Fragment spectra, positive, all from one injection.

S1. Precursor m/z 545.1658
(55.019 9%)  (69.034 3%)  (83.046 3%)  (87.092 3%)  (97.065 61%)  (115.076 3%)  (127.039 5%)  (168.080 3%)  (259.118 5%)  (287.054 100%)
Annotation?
Ion formula C27H29O12+; adduct and structure open. Class: Flavonoids. Confidence 0.97. Retention time: 394 s.
Peak formulas, by exact mass: 287.054 C15H11O6+; 259.118 C12H19O6+; 127.039 C6H7O3+; 97.065 C6H9O+; 55.019 C3H3O+

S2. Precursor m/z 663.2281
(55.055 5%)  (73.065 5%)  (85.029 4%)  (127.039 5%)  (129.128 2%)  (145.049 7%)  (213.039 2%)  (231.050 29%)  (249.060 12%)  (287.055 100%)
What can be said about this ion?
Ion formula C32H39O15+; adduct and structure open. Class: Flavonoids. Confidence 0.97. Retention time: 427 s.
Peak formulas, by exact mass: 287.055 C15H11O6+; 249.060 C9H13O8+; 231.050 C9H11O7+; 145.049 C6H9O4+; 127.039 C6H7O3+; 73.065 C4H9O+; 55.055 C4H7+

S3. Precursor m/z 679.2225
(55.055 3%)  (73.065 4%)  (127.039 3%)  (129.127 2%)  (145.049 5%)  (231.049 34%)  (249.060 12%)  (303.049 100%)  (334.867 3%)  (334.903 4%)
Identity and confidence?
Ion formula C32H39O16+; adduct and structure open. Class: Flavonoids. Confidence 0.99. Retention time: 409 s.
Peak formulas, by exact mass: 303.049 C15H11O7+; 249.060 C9H13O8+; 231.049 C9H11O7+; 145.049 C6H9O4+

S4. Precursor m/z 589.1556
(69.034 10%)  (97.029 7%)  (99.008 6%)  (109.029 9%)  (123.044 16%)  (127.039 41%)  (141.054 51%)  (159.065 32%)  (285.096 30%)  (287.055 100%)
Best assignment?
Tentative composition C28H29O14+. Confidence 0.76. Retention time: 350 s.
Peak formulas, by exact mass: 287.055 C15H11O6+; 285.096 C13H17O7+; 159.065 C7H11O4+; 141.054 C7H9O3+; 127.039 C6H7O3+; 123.044 C7H7O2+; 109.029 C6H5O2+; 99.008 C4H3O3+; 97.029 C5H5O2+; 69.034 C4H5O+

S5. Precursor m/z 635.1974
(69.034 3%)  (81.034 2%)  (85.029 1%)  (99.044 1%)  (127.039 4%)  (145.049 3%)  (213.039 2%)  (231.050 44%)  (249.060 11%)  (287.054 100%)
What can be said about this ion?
Ion formula C30H35O15+; adduct and structure open. Class: Flavonoids. Confidence 0.94. Retention time: 389 s.
Peak formulas, by exact mass: 287.054 C15H11O6+; 249.060 C9H13O8+; 231.050 C9H11O7+

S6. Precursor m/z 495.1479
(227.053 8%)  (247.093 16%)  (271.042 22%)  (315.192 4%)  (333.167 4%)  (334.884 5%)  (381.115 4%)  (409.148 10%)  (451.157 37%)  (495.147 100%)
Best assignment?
Ion C21H28NaO12+, likely [M+Na]+ of C21H28O12; structure open. Confidence 0.96. Retention time: 336 s.
Peak formulas, by exact mass: 495.147 C21H28NaO12+ precursor; 451.157 C20H28NaO10+ (loss of CO2); 409.148 C18H26NaO9+ (loss of C3H2O3); 381.115 C16H22NaO9+; 333.167 C17H26NaO5+; 271.042 C9H12NaO8+; 247.093 C12H16NaO4+; 227.053 C8H12NaO6+

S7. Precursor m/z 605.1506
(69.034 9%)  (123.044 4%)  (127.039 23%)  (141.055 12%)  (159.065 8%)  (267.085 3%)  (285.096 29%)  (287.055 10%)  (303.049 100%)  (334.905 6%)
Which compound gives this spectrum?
Ion C28H29O15+, likely [M+H]+ of C28H28O15; structure open. Confidence 0.76. Retention time: 346 s.
Peak formulas, by exact mass: 303.049 C15H11O7+; 287.055 C15H11O6+; 285.096 C13H17O7+; 159.065 C7H11O4+; 141.055 C7H9O3+; 127.039 C6H7O3+; 123.044 C7H7O2+; 69.034 C4H5O+

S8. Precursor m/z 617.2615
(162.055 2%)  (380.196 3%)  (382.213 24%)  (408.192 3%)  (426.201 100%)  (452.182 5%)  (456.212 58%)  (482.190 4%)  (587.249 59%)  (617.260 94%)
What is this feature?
Unknown. Retention time: 342 s.

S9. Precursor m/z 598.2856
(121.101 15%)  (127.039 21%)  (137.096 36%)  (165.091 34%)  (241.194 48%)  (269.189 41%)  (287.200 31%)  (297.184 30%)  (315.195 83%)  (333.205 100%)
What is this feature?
Ion C29H44NO12+, likely [M+NH4]+ of C29H40O12; structure open. Class: Prenol lipids. Confidence 0.95. Retention time: 425 s.
Peak formulas, by exact mass: 333.205 C20H29O4+; 315.195 C20H27O3+; 297.184 C20H25O2+; 287.200 C19H27O2+; 269.189 C19H25O+; 241.194 C18H25+; 165.091 C10H13O2+; 137.096 C9H13O+; 127.039 C6H7O3+; 121.101 C9H13+

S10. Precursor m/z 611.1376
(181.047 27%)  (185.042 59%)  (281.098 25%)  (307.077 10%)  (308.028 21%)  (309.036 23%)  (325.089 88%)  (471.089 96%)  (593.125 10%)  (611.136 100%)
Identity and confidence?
Ion C28H28NaO14+, likely [M+Na]+ of C28H28O14; structure open. Confidence 0.96. Retention time: 359 s.
Peak formulas, by exact mass: 611.136 C28H28NaO14+ precursor; 593.125 C28H26NaO13+ (loss of H2O); 471.089 C21H20NaO11+; 325.089 C13H18NaO8+; 309.036 C15H10NaO6+; 308.028 C15H9NaO6+•; 185.042 C6H10NaO5+; 181.047 C7H10NaO4+

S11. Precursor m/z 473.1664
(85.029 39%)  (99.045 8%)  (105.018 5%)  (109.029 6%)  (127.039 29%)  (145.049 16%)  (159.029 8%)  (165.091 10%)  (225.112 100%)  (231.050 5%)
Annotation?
Ion formula C21H29O12+; adduct and structure open. Class: Organooxygen compounds. Confidence 0.98. Retention time: 336 s.
Peak formulas, by exact mass: 231.050 C9H11O7+; 225.112 C12H17O4+; 165.091 C10H13O2+; 159.029 C6H7O5+; 145.049 C6H9O4+; 127.039 C6H7O3+; 109.029 C6H5O2+; 105.018 C3H5O4+; 99.045 C5H7O2+; 85.029 C4H5O2+

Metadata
Sample origin: Dryopteris
Acquired on: Orbitrap Fusion
Run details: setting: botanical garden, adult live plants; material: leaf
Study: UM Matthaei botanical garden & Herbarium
